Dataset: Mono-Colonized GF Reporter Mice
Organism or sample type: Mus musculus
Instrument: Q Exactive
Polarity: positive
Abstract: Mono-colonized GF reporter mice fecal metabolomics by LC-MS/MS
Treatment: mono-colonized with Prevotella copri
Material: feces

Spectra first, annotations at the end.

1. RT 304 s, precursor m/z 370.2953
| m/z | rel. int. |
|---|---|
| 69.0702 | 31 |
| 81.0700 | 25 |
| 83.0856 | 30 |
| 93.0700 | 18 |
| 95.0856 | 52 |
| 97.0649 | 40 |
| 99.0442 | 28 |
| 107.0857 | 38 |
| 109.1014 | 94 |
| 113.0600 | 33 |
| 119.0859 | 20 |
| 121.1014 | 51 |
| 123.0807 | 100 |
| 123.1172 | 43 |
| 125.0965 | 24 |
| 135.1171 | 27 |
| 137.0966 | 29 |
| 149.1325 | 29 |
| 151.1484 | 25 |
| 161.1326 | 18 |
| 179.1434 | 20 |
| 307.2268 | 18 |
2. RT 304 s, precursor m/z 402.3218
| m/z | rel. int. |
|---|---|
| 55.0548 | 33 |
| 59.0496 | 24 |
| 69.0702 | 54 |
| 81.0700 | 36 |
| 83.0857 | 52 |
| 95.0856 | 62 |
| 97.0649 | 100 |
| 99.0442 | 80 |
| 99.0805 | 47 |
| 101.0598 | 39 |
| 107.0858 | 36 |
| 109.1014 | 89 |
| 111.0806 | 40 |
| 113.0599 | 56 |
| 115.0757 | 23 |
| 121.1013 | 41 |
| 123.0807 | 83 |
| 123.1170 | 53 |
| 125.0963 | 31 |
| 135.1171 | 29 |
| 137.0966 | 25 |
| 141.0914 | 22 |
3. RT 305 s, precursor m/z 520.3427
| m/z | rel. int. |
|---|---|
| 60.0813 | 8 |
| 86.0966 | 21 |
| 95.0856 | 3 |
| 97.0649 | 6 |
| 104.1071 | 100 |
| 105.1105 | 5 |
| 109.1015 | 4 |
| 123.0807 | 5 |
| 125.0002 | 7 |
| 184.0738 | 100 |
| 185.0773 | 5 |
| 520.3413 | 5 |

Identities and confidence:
1 (370.2953): Composition C21H40NO4+; not identified further.
2 (402.3218): Best ion formula, uncertain: C22H44NO5+. (p = 0.84)
3 (520.3427): Fragments: 184.0738 C5H15NO4P+, 125.0002 C2H6O4P+, 104.1071 C5H14NO+, 97.0649 C6H9O+, 86.0966 C5H12N+, 60.0813 C3H10N+. Composition C26H51NO7P+; not identified further. Class: Glycerophospholipids. (p = 1.00)
